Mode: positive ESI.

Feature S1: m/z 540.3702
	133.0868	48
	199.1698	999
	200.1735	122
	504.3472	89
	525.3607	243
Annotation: Composition C33H50NO5+; not identified further. Class: Steroids and steroid derivatives. (p = 0.96). tR 5.6 min.
Peak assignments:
m/z 504.3472 C33H46NO3+
m/z 199.1698 C12H23O2+

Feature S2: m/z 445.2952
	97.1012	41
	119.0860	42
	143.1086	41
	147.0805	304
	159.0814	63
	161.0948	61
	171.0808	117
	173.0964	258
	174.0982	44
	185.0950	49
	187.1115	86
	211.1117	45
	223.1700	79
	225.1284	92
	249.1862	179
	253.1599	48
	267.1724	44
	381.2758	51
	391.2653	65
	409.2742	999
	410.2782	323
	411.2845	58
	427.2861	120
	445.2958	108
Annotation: Likely formula C27H40O5 ([M+H]+, ion C27H41O5+). Class: Steroids and steroid derivatives. (p = 0.98). tR 4.8 min.
Peak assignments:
m/z 445.2958 precursor
m/z 427.2861 C27H39O4+
m/z 409.2742 C27H37O3+
m/z 391.2653 C27H35O2+
m/z 253.1599 C18H21O+
m/z 249.1862 C16H25O2+
m/z 225.1284 C16H17O+
m/z 223.1700 C14H23O2+
m/z 211.1117 C15H15O+
m/z 187.1115 C13H15O+
m/z 173.0964 C12H13O+
m/z 171.0808 C12H11O+
m/z 159.0814 C11H11O+
m/z 147.0805 C10H11O+
m/z 119.0860 C9H11+
m/z 97.1012 C7H13+

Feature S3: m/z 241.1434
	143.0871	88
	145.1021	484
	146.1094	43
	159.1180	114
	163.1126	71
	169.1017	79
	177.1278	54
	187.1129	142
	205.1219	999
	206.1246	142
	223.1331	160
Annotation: Likely formula C13H20O4 ([M+H]+, ion C13H21O4+). (p = 0.94). tR 2.7 min.
Chance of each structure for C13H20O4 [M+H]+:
CC12CCC(O)C(CCC(=O)O)C1CCC2=O 38%
CC12CCC3CC(=O)OCC3C1(O)CCC2O 5%
something else 57%
Peak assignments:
m/z 223.1331 C13H19O3+
m/z 205.1219 C13H17O2+
m/z 187.1129 C13H15O+
m/z 177.1278 C12H17O+
m/z 169.1017 C13H13+
m/z 163.1126 C11H15O+
m/z 159.1180 C12H15+
m/z 145.1021 C11H13+

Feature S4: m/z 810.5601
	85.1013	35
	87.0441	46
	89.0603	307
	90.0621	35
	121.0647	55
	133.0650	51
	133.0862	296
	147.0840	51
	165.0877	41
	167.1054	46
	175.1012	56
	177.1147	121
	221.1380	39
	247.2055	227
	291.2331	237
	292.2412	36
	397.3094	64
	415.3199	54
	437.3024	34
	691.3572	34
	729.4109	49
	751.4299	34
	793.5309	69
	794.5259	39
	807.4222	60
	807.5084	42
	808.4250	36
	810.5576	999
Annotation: Composition C41H80NO14+; not identified further. (p = 0.94). tR 6.3 min.
Peak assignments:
m/z 810.5576 precursor
m/z 794.5259 C40H76NO14+
m/z 793.5309 C41H77O14+
m/z 415.3199 C27H43O3+
m/z 397.3094 C27H41O2+
m/z 292.2412 C19H32O2+•
m/z 291.2331 C19H31O2+
m/z 247.2055 C17H27O+
m/z 221.1380 C10H21O5+
m/z 177.1147 C11H15NO+•
m/z 133.0862 C6H13O3+
m/z 133.0650 C9H9O+
m/z 121.0647 C8H9O+
m/z 89.0603 C4H9O2+
m/z 87.0441 C4H7O2+
m/z 85.1013 C6H13+

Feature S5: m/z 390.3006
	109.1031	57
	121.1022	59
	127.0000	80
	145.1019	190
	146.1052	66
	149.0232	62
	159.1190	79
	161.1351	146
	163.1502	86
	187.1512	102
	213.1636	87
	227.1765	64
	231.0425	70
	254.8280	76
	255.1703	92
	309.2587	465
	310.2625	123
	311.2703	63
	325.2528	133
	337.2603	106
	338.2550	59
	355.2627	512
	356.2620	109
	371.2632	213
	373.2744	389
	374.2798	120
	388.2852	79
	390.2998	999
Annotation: Composition C24H40NO3+; not identified further. Class: Steroids and steroid derivatives. (p = 1.00). tR 4.6 min.
Peak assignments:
m/z 390.2998 precursor
m/z 373.2744 C24H37O3+
m/z 355.2627 C24H35O2+
m/z 337.2603 C20H35NO3+•
m/z 325.2528 C23H33O+
m/z 309.2587 C23H33+
m/z 213.1636 C16H21+
m/z 149.0232 C8H5O3+
m/z 145.1019 C11H13+
m/z 121.1022 C9H13+

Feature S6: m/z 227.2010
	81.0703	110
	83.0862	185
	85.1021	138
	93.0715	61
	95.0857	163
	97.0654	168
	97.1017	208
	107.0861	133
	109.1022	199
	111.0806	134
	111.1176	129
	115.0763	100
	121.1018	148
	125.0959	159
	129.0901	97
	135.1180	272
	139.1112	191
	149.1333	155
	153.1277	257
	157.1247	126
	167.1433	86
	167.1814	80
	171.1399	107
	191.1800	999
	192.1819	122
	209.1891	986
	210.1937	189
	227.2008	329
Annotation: Composition C14H27O2+; not identified further. Class: Lactones. (p = 1.00). tR 5.3 min.
Peak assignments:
m/z 227.2008 precursor
m/z 191.1800 C14H23+
m/z 167.1433 C11H19O+
m/z 153.1277 C10H17O+
m/z 149.1333 C11H17+
m/z 139.1112 C9H15O+
m/z 125.0959 C8H13O+
m/z 121.1018 C9H13+
m/z 115.0763 C6H11O2+
m/z 111.1176 C8H15+
m/z 111.0806 C7H11O+
m/z 109.1022 C8H13+
m/z 107.0861 C8H11+
m/z 97.1017 C7H13+
m/z 97.0654 C6H9O+
m/z 95.0857 C7H11+
m/z 85.1021 C6H13+
m/z 83.0862 C6H11+
m/z 81.0703 C6H9+

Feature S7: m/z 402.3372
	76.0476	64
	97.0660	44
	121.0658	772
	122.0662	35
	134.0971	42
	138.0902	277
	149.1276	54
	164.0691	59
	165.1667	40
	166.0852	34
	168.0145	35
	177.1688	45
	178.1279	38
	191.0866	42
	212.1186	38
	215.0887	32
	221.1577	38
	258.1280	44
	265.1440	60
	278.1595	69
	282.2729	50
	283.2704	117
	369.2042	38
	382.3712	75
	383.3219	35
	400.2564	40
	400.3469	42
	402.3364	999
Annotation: Composition C26H44NO2+; not identified further. Class: Phenols. (p = 0.98). tR 7.4 min.
Peak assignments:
m/z 402.3364 precursor
m/z 134.0971 C9H12N+
m/z 121.0658 C8H9O+
m/z 97.0660 C6H9O+

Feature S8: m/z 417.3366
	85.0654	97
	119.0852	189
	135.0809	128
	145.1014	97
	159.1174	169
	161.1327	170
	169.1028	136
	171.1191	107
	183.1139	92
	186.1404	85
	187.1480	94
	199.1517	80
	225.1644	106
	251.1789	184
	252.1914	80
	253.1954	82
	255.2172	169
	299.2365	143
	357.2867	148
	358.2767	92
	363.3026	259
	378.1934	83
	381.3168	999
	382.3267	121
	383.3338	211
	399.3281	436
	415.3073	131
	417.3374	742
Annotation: Composition C27H45O3+; not identified further. Class: Steroids and steroid derivatives. (p = 1.00). tR 5.3 min.
Chance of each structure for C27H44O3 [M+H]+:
Calcitriol, C=C1C(=CC=C2CCCC3(C)C2CCC3C(C)CCCC(C)(C)O)CC(O)CC1O 30%
Secalciferol, C=C1CCC(O)CC1=CC=C1CCCC2(C)C1CCC2C(C)CCC(O)C(C)(C)O 18%
epoxy-7alpha-hydroxycholesterol, CC(CCC1OC1(C)C)C1CCC2C3C(O)C=C4CC(O)CCC4(C)C3CCC12C 13%
Tacalcitol, C=C1C(=CC=C2CCCC3(C)C2CCC3C(C)CCC(O)C(C)C)CC(O)CC1O 8%
something else 31%
Peak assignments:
m/z 417.3374 precursor
m/z 399.3281 C27H43O2+
m/z 381.3168 C27H41O+
m/z 299.2365 C21H31O+
m/z 225.1644 C17H21+
m/z 187.1480 C14H19+
m/z 161.1327 C12H17+
m/z 159.1174 C12H15+
m/z 145.1014 C11H13+
m/z 135.0809 C9H11O+
m/z 119.0852 C9H11+
m/z 85.0654 C5H9O+

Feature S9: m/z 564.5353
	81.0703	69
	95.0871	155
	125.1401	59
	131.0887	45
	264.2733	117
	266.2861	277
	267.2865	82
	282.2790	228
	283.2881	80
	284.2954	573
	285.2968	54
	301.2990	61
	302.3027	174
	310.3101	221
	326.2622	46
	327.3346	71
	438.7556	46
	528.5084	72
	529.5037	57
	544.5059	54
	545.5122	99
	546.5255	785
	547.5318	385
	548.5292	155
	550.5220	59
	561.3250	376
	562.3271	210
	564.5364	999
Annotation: Likely formula C36H69NO3 ([M+H]+, ion C36H70NO3+). Class: Sphingolipids. (p = 0.94). tR 9.7 min.
Peak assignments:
m/z 564.5364 precursor
m/z 550.5220 C35H68NO3+
m/z 546.5255 C36H68NO2+
m/z 310.3101 C20H40NO+
m/z 284.2954 C18H38NO+
m/z 282.2790 C18H36NO+
m/z 266.2861 C18H36N+
m/z 81.0703 C6H9+

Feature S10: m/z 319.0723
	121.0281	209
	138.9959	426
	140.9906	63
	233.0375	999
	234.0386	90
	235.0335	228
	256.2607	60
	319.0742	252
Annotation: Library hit: Fenofibric acid; C17H15ClO4; [M+H]+; CC(C)(Oc1ccc(C(=O)c2ccc(Cl)cc2)cc1)C(=O)O. (Benzenoids > Benzene and substituted derivatives). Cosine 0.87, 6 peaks. tR 5.2 min.
Peak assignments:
m/z 319.0742 precursor
m/z 233.0375 C13H10ClO2+
m/z 121.0281 C7H5O2+

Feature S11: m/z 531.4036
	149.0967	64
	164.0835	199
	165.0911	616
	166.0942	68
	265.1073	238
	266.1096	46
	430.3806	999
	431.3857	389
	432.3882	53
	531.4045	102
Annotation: [M+H]+ of C33H54O5: vitamin e succinate, Cc1c(C)c2c(c(C)c1OC(=O)CCC(=O)O)CCC(C)(CCCC(C)CCCC(C)CCCC(C)C)O2, or an isomer much like it. Class: Prenol lipids. (p = 0.92). tR 9.2 min.
Chance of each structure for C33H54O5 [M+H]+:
vitamin e succinate, Cc1c(C)c2c(c(C)c1OC(=O)CCC(=O)O)CCC(C)(CCCC(C)CCCC(C)CCCC(C)C)O2 92%
something else 8%
Peak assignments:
m/z 531.4045 precursor
m/z 430.3806 C29H50O2+•
m/z 265.1073 C14H17O5+
m/z 165.0911 C10H13O2+
m/z 164.0835 C10H12O2+•
m/z 149.0967 C10H13O+

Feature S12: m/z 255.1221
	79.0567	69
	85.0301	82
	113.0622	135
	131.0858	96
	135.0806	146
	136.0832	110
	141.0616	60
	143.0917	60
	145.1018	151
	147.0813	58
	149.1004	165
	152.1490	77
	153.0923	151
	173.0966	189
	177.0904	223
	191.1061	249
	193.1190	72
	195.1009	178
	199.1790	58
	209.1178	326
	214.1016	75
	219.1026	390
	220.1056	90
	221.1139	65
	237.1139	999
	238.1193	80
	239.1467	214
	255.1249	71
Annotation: Composition C13H19O5+; not identified further. (p = 0.95). tR 2.1 min.
Peak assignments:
m/z 255.1249 precursor
m/z 237.1139 C13H17O4+
m/z 219.1026 C13H15O3+
m/z 209.1178 C12H17O3+
m/z 173.0966 C12H13O+
m/z 153.0923 C9H13O2+
m/z 147.0813 C10H11O+
m/z 145.1018 C11H13+
m/z 135.0806 C9H11O+
m/z 131.0858 C10H11+

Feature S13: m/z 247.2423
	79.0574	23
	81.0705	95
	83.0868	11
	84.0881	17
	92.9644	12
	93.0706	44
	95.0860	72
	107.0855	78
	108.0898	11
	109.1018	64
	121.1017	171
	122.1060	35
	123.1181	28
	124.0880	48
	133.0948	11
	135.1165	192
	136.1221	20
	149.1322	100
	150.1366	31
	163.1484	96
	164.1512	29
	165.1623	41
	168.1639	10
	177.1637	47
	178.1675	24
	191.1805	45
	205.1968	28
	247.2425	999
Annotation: Composition C18H31+; not identified further. (p = 1.00). tR 6.5 min.
Peak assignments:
m/z 247.2425 precursor
m/z 191.1805 C14H23+
m/z 177.1637 C13H21+
m/z 163.1484 C12H19+
m/z 149.1322 C11H17+
m/z 135.1165 C10H15+
m/z 123.1181 C9H15+
m/z 121.1017 C9H13+
m/z 109.1018 C8H13+
m/z 107.0855 C8H11+
m/z 95.0860 C7H11+
m/z 93.0706 C7H9+
m/z 81.0705 C6H9+

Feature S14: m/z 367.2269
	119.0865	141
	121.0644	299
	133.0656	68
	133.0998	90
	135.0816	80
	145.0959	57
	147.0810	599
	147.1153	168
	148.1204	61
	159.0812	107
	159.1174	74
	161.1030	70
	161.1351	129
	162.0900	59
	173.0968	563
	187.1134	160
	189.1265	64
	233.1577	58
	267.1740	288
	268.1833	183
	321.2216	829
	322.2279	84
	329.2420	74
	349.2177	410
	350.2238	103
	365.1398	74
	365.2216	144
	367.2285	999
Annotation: Composition C24H31O3+; not identified further. (p = 1.00). tR 4.5 min.
Peak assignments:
m/z 349.2177 C24H29O2+
m/z 321.2216 C23H29O+
m/z 268.1833 C19H24O+•
m/z 267.1740 C19H23O+
m/z 173.0968 C12H13O+
m/z 159.1174 C12H15+
m/z 159.0812 C11H11O+
m/z 147.0810 C10H11O+
m/z 135.0816 C9H11O+
m/z 133.0656 C9H9O+
m/z 121.0644 C8H9O+
m/z 119.0865 C9H11+

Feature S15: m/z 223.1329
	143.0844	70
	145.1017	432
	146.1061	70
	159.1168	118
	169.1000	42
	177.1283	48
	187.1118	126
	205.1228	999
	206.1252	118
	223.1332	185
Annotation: Likely formula C13H18O3 ([M+H]+, ion C13H19O3+). (p = 0.96). tR 2.7 min.
Chance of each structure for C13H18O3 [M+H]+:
CC12CCC3OC(=O)CCC3C1CCC2=O 7%
11,12-dihydroxytetracyclo[7.3.1.02,6.06,10]tridecan-5-one, O=C1CCC2C3CC4CCC12C4C(O)C3O 6%
CC12CCC3CCCC4CC(=O)OC34C1O2 4%
something else 83%
Peak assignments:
m/z 223.1332 precursor
m/z 205.1228 C13H17O2+
m/z 187.1118 C13H15O+
m/z 177.1283 C12H17O+
m/z 159.1168 C12H15+
m/z 145.1017 C11H13+

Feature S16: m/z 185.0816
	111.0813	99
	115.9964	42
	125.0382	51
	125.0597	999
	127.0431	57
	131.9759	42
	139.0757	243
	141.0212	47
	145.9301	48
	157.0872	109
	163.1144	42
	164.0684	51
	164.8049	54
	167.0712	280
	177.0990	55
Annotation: Likely formula C9H12O4 ([M+H]+, ion C9H13O4+). (p = 0.92). tR 2.2 min.
Peak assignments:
m/z 167.0712 C9H11O3+
m/z 157.0872 C8H13O3+
m/z 139.0757 C8H11O2+
m/z 125.0597 C7H9O2+
m/z 111.0813 C7H11O+

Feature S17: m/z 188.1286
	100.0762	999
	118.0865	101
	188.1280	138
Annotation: Likely formula C9H17NO3 ([M+H]+, ion C9H18NO3+). (p = 0.98). tR 2.2 min.
Peak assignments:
m/z 188.1280 precursor
m/z 118.0865 C5H12NO2+
m/z 100.0762 C5H10NO+

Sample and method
Species: Homo sapiens
Acquired on: maXis impact HD
Material: stool (fecal swab)
Extract: 90% ethanol-water
Method: reverse-phase C18 LC-MS, maXis Impact HD qTOF
Title: American Gut Phase 1 - Metabolomics
Keywords: human, stool, fecal, metabolome
